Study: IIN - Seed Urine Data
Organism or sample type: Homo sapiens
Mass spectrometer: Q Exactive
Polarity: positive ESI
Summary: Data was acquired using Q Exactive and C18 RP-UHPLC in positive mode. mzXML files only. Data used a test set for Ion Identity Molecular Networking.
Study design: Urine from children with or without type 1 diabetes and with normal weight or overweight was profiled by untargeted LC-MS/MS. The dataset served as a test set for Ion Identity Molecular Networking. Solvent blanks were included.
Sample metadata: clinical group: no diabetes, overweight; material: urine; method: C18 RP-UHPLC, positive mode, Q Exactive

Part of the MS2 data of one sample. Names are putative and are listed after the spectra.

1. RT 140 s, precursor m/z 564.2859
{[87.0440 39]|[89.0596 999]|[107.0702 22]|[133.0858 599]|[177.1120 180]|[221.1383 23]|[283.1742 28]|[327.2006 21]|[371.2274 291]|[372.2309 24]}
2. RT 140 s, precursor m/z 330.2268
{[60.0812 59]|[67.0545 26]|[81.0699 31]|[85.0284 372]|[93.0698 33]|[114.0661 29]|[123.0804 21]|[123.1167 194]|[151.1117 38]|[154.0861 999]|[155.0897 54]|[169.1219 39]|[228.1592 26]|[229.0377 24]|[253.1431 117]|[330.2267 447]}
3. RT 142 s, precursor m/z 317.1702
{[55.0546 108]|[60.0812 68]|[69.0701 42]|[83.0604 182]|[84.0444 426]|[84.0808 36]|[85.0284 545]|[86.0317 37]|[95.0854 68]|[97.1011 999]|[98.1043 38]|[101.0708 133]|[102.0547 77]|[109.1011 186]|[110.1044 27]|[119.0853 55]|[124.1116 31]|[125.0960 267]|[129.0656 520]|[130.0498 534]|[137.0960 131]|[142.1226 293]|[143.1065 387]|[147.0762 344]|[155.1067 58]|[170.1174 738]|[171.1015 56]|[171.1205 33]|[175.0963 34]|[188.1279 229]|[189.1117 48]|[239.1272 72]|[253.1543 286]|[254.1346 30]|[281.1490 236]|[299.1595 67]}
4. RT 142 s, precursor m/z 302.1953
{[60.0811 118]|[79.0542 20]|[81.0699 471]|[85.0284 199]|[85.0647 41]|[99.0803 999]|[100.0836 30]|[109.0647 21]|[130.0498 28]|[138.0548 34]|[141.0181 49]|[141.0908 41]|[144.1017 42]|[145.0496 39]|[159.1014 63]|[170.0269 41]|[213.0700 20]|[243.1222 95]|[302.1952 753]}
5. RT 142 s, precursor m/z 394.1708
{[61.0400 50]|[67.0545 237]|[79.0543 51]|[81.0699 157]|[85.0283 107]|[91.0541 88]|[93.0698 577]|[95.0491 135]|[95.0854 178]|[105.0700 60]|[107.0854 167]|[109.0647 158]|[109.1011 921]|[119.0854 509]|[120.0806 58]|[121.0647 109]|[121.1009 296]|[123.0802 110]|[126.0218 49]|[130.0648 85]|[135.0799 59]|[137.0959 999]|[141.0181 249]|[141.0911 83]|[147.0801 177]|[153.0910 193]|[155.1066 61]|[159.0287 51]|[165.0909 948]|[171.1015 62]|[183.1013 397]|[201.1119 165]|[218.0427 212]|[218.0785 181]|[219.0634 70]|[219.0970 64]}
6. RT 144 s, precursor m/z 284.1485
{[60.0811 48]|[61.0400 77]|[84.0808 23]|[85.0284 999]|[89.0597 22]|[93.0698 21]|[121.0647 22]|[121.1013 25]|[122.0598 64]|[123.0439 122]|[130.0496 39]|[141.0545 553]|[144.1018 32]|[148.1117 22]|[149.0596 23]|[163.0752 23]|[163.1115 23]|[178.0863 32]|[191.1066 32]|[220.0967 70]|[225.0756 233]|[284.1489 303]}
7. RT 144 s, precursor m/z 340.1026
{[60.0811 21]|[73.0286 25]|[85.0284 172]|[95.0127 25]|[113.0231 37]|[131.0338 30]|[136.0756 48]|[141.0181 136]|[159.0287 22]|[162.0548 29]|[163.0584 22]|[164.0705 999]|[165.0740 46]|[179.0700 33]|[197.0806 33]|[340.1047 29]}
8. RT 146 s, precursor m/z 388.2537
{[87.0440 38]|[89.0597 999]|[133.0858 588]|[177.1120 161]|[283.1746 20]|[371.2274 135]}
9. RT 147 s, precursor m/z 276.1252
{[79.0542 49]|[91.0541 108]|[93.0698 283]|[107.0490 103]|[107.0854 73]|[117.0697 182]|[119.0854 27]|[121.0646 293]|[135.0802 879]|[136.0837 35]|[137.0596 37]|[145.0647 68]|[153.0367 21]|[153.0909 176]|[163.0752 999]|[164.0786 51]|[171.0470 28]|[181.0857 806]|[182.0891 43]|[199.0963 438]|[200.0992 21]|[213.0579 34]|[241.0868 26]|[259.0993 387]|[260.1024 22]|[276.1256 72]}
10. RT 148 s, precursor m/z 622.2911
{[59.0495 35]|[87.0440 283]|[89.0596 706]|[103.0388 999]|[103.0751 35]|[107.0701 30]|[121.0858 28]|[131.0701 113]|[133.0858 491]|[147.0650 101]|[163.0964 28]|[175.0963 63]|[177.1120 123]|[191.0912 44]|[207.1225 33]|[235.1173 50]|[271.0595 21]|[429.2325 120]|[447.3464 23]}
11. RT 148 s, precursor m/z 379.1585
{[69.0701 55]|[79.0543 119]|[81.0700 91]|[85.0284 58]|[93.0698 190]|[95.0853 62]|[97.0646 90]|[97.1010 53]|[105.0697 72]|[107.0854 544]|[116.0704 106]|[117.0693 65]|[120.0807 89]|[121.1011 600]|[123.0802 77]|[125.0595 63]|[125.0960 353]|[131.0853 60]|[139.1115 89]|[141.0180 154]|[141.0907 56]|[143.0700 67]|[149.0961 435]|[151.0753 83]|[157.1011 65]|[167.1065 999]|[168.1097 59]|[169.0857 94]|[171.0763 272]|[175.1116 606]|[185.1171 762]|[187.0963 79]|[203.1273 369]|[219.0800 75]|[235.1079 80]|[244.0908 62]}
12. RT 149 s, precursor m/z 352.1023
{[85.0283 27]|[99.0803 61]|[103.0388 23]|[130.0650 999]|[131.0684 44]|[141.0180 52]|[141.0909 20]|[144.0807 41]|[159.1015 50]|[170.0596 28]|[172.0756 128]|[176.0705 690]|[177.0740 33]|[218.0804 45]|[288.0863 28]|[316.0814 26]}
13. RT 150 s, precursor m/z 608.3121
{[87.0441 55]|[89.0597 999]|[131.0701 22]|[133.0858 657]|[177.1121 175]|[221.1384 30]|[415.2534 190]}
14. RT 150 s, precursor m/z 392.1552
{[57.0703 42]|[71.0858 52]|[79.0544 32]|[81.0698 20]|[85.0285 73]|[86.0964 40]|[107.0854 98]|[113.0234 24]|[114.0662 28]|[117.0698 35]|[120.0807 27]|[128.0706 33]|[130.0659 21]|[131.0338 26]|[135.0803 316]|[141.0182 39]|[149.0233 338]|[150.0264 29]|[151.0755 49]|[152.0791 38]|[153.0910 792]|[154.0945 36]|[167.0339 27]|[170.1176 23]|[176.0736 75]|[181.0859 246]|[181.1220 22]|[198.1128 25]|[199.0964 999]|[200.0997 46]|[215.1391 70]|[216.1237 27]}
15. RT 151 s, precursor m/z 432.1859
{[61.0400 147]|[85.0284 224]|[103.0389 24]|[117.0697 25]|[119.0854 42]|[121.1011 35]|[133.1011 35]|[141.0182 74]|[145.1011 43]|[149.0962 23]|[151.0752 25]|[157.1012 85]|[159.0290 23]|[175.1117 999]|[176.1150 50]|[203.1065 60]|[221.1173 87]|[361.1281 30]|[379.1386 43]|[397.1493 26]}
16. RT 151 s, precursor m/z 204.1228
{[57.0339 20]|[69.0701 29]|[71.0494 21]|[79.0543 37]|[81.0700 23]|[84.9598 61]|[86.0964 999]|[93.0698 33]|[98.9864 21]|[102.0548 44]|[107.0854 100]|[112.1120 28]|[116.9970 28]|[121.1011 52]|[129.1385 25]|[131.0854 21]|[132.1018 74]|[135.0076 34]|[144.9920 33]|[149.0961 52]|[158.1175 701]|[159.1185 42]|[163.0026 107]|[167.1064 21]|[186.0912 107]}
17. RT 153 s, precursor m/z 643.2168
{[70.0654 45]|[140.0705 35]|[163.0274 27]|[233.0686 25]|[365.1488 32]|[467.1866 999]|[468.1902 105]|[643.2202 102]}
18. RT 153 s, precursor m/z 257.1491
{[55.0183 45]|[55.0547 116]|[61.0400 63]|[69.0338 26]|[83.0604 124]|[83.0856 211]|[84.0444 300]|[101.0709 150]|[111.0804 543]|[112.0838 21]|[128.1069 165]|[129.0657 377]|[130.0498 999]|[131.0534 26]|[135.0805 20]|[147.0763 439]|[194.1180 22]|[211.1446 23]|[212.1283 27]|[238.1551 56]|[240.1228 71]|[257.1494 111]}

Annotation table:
1 (564.2859): C22H46NO15+; most likely C22H42O15 as [M+NH4]+. No structure assigned. Class: Organooxygen compounds. Estimated probability 0.99.
Assigned peaks: m/z 89.0596 C4H9O2+; m/z 133.0858 C6H13O3+; m/z 177.1120 C8H17O4+; m/z 371.2274 C16H35O9+
Structure candidates for C22H42O15 [M+NH4]+, most likely first: O=C(O)C1OC(OCCOCCOCCOCCOCCOCCOCCOCCO)C(O)C(O)C1O (in silico) (0.16); other (0.84)
2 (330.2268): Composition C17H32NO5+; not identified further. Class: Fatty Acyls.
Assigned peaks: m/z 60.0812 C3H10N+; m/z 85.0284 C4H5O2+; m/z 123.1167 C9H15+; m/z 154.0861 C8H12NO2+; m/z 253.1431 C14H21O4+ (loss of C3H11NO); m/z 330.2267 C17H32NO5+ (precursor)
3 (317.1702): C14H25N2O6+; most likely C14H24N2O6 as [M+H]+. No structure assigned. Class: Carboxylic acids and derivatives.
Assigned peaks: m/z 55.0546 C4H7+; m/z 60.0812 C3H10N+; m/z 69.0701 C5H9+; m/z 83.0604 C4H7N2+; m/z 84.0444 C4H6NO+; m/z 85.0284 C4H5O2+; m/z 95.0854 C7H11+; m/z 97.1011 C7H13+; m/z 101.0708 C4H9N2O+; m/z 102.0547 C4H8NO2+; m/z 109.1011 C8H13+; m/z 119.0853 C9H11+; m/z 125.0960 C8H13O+; m/z 129.0656 C5H9N2O2+; m/z 130.0498 C5H8NO3+; m/z 137.0960 C9H13O+; m/z 142.1226 C8H16NO+; m/z 143.1065 C8H15O2+; m/z 147.0762 C5H11N2O3+; m/z 155.1067 C9H15O2+; m/z 170.1174 C9H16NO2+; m/z 171.1015 C9H15O3+; m/z 188.1279 C9H18NO3+; m/z 189.1117 C9H17O4+; m/z 239.1272 C13H19O4+ (loss of CH6N2O2); m/z 253.1543 C13H21N2O3+ (loss of CH2O2 + H2O); m/z 281.1490 C14H21N2O4+ (loss of 2 H2O); m/z 299.1595 C14H23N2O5+ (loss of H2O)
4 (302.1953): C15H28NO5+; most likely C15H27NO5 as [M+H]+. No structure assigned.
Assigned peaks: m/z 60.0811 C3H10N+; m/z 81.0699 C6H9+; m/z 85.0284 C4H5O2+; m/z 85.0647 C5H9O+; m/z 99.0803 C6H11O+; m/z 141.0181 C6H5O4+; m/z 141.0908 C8H13O2+; m/z 144.1017 C7H14NO2+; m/z 159.1014 C8H15O3+; m/z 243.1222 C12H19O5+ (loss of C3H9N); m/z 302.1952 C15H28NO5+ (precursor)
Structure candidates for C15H27NO5 [M+H]+, most likely first: CC1CCCC(CC(=O)OC(CC(=O)[O-])C[N+](C)(C)C)O1 (in silico) (0.12); CCC1CCC(CC(=O)OC(CC(=O)[O-])C[N+](C)(C)C)O1 (in silico) (0.03); other (0.85)
5 (394.1708): C16H28NO10+; most likely C16H24O10 as [M+NH4]+. No structure assigned.
Assigned peaks: m/z 67.0545 C5H7+; m/z 79.0543 C6H7+; m/z 81.0699 C6H9+; m/z 85.0283 C4H5O2+; m/z 91.0541 C7H7+; m/z 93.0698 C7H9+; m/z 95.0491 C6H7O+; m/z 95.0854 C7H11+; m/z 105.0700 C8H9+; m/z 107.0854 C8H11+; m/z 109.0647 C7H9O+; m/z 109.1011 C8H13+; m/z 119.0854 C9H11+; m/z 121.0647 C8H9O+; m/z 121.1009 C9H13+; m/z 123.0802 C8H11O+; m/z 135.0799 C9H11O+; m/z 137.0959 C9H13O+; m/z 141.0181 C6H5O4+; m/z 141.0911 C8H13O2+; m/z 147.0801 C10H11O+; m/z 153.0910 C9H13O2+; m/z 155.1066 C9H15O2+; m/z 159.0287 C6H7O5+; m/z 165.0909 C10H13O2+; m/z 171.1015 C9H15O3+; m/z 183.1013 C10H15O3+; m/z 201.1119 C10H17O4+; m/z 218.0427 C8H10O7+•
6 (284.1485): Formula C14H21NO5 ([M+H]+), rings plus double bonds: 5. No structure assigned.
Assigned peaks: m/z 60.0811 C3H10N+; m/z 85.0284 C4H5O2+; m/z 122.0598 C7H8NO+; m/z 123.0439 C7H7O2+; m/z 141.0545 C7H9O3+; m/z 220.0967 C12H14NO3+ (loss of C2H8O2); m/z 225.0756 C11H13O5+ (loss of C3H9N); m/z 284.1489 C14H22NO5+ (precursor)
7 (340.1026): C15H18NO8+; most likely C15H17NO8 as [M+H]+. No structure assigned. Class: Organooxygen compounds. Estimated probability 0.97.
Assigned peaks: m/z 85.0284 C4H5O2+; m/z 136.0756 C8H10NO+; m/z 141.0181 C6H5O4+; m/z 164.0705 C9H10NO2+; m/z 340.1047 C15H18NO8+ (precursor)
Structure candidates for C15H17NO8 [M+H]+, most likely first: O=C1CCc2cc(OC3OC(C(=O)O)C(O)C(O)C3O)ccc2N1 (0.29); C=CC(=O)Nc1ccc(OC2OC(C(=O)O)C(O)C(O)C2O)cc1 (0.04); 5-Hydroxy-6-methoxyindole glucuronide, COc1cc2[nH]ccc2cc1OC1OC(C(=O)O)C(O)C(O)C1O (0.04); other (0.63)
8 (388.2537): C16H34O9, seen as [M+NH4]+; assigned to Octaethylene glycol, OCCOCCOCCOCCOCCOCCOCCOCCO. Estimated probability 0.90.
Assigned peaks: m/z 89.0597 C4H9O2+ (piece *CCOCCO); m/z 133.0858 C6H13O3+ (piece *CCOCCOCCO); m/z 177.1120 C8H17O4+ (piece *CCOCCOCCOCCO); m/z 371.2274 C16H35O9+ (loss of NH3)
Structure candidates for C16H34O9 [M+NH4]+, most likely first: Octaethylene glycol, OCCOCCOCCOCCOCCOCCOCCOCCO (0.90); other (0.10)
9 (276.1252): C12H22NO4S+; most likely C12H18O4S as [M+NH4]+. No structure assigned.
Assigned peaks: m/z 79.0542 C6H7+; m/z 91.0541 C7H7+; m/z 93.0698 C7H9+; m/z 107.0490 C7H7O+; m/z 107.0854 C8H11+; m/z 117.0697 C9H9+; m/z 121.0646 C8H9O+; m/z 135.0802 C9H11O+; m/z 145.0647 C10H9O+; m/z 153.0909 C9H13O2+; m/z 163.0752 C10H11O2+; m/z 181.0857 C10H13O3+ (loss of C2H9NOS); m/z 199.0963 C10H15O4+ (loss of C2H7NS); m/z 259.0993 C12H19O4S+ (loss of NH3); m/z 276.1256 C12H22NO4S+ (precursor)
10 (622.2911): C24H48NO17+; most likely C24H44O17 as [M+NH4]+. No structure assigned. Class: Organooxygen compounds.
Assigned peaks: m/z 87.0440 C4H7O2+; m/z 89.0596 C4H9O2+; m/z 103.0388 C4H7O3+; m/z 131.0701 C6H11O3+; m/z 133.0858 C6H13O3+; m/z 147.0650 C6H11O4+; m/z 175.0963 C8H15O4+; m/z 177.1120 C8H17O4+; m/z 191.0912 C8H15O5+; m/z 235.1173 C10H19O6+; m/z 429.2325 C18H37O11+
Structure candidates for C24H44O17 [M+NH4]+, most likely first: O=C(COCCOCCOCCOCCOCCOCCOCCOCCO)OC1OC(C(=O)O)C(O)C(O)C1O (in silico) (0.14); other (0.86)
11 (379.1585): C16H27O10+; most likely C16H26O10 as [M+H]+. No structure assigned.
Assigned peaks: m/z 69.0701 C5H9+; m/z 79.0543 C6H7+; m/z 81.0700 C6H9+; m/z 85.0284 C4H5O2+; m/z 93.0698 C7H9+; m/z 95.0853 C7H11+; m/z 97.0646 C6H9O+; m/z 97.1010 C7H13+; m/z 105.0697 C8H9+; m/z 107.0854 C8H11+; m/z 117.0693 C9H9+; m/z 121.1011 C9H13+; m/z 123.0802 C8H11O+; m/z 125.0595 C7H9O2+; m/z 125.0960 C8H13O+; m/z 131.0853 C10H11+; m/z 139.1115 C9H15O+; m/z 141.0180 C6H5O4+; m/z 141.0907 C8H13O2+; m/z 143.0700 C7H11O3+; m/z 149.0961 C10H13O+; m/z 151.0753 C9H11O2+; m/z 157.1011 C12H13+; m/z 167.1065 C10H15O2+; m/z 169.0857 C9H13O3+; m/z 175.1116 C12H15O+; m/z 185.1171 C10H17O3+; m/z 187.0963 C9H15O4+; m/z 203.1273 C10H19O4+
12 (352.1023): Composition C16H18NO8+; not identified further.
Assigned peaks: m/z 99.0803 C6H11O+; m/z 130.0650 C9H8N+; m/z 141.0180 C6H5O4+; m/z 144.0807 C10H10N+; m/z 172.0756 C11H10NO+; m/z 176.0705 C10H10NO2+; m/z 218.0804 C12H12NO3+
13 (608.3121): C24H50NO16+; most likely C24H46O16 as [M+NH4]+. No structure assigned.
Assigned peaks: m/z 87.0441 C4H7O2+; m/z 89.0597 C4H9O2+; m/z 133.0858 C6H13O3+; m/z 177.1121 C8H17O4+; m/z 415.2534 C18H39O10+
Structure candidates for C24H46O16 [M+NH4]+, most likely first: O=C(O)C1OC(OCCOCCOCCOCCOCCOCCOCCOCCOCCO)C(O)C(O)C1O (in silico) (0.12); other (0.88)
14 (392.1552): C16H26NO10+; most likely C16H22O10 as [M+NH4]+. No structure assigned. Estimated probability 0.98.
Assigned peaks: m/z 57.0703 C4H9+; m/z 71.0858 C5H11+; m/z 85.0285 C4H5O2+; m/z 107.0854 C8H11+; m/z 135.0803 C9H11O+; m/z 149.0233 C8H5O3+; m/z 151.0755 C9H11O2+; m/z 153.0910 C9H13O2+; m/z 181.0859 C10H13O3+; m/z 199.0964 C10H15O4+
15 (432.1859): C19H30NO10+; most likely C19H26O10 as [M+NH4]+. No structure assigned. Estimated probability 0.96.
Assigned peaks: m/z 85.0284 C4H5O2+; m/z 119.0854 C9H11+; m/z 141.0182 C6H5O4+; m/z 145.1011 C11H13+; m/z 157.1012 C12H13+; m/z 175.1117 C12H15O+; m/z 203.1065 C13H15O2+; m/z 221.1173 C13H17O3+; m/z 379.1386 C19H23O8+ (loss of 2 H2O + NH3)
16 (204.1228): Composition C9H18NO4+; not identified further. Class: Carboxylic acids and derivatives.
Assigned peaks: m/z 86.0964 C5H12N+; m/z 102.0548 C4H8NO2+; m/z 107.0854 C8H11+ (loss of CH7NO4); m/z 132.1018 C6H14NO2+ (loss of C3H4O2); m/z 158.1175 C8H16NO2+ (loss of CH2O2)
17 (643.2168): No confident match or formula.
18 (257.1491): C12H21N2O4+; most likely C12H20N2O4 as [M+H]+. No structure assigned. Class: Carboxylic acids and derivatives.
Assigned peaks: m/z 55.0183 C3H3O+; m/z 55.0547 C4H7+; m/z 83.0604 C4H7N2+; m/z 83.0856 C6H11+; m/z 84.0444 C4H6NO+; m/z 101.0709 C4H9N2O+; m/z 111.0804 C7H11O+; m/z 128.1069 C7H14NO+; m/z 129.0657 C5H9N2O2+; m/z 130.0498 C5H8NO3+; m/z 147.0763 C5H11N2O3+; m/z 240.1228 C12H18NO4+ (loss of NH3); m/z 257.1494 C12H21N2O4+ (precursor)
Structure candidates for C12H20N2O4 [M+H]+, most likely first: N(2)-[(2E)-3-methylhex-2-enoyl]-glutamine, CCCC(C)=CC(=O)NC(CCC(N)=O)C(=O)O (0.17); 5-amino-2-(hept-2-enoylamino)-5-oxopentanoic acid, CCCCC=CC(=O)NC(CCC(N)=O)C(=O)O (in silico) (0.06); other (0.77)
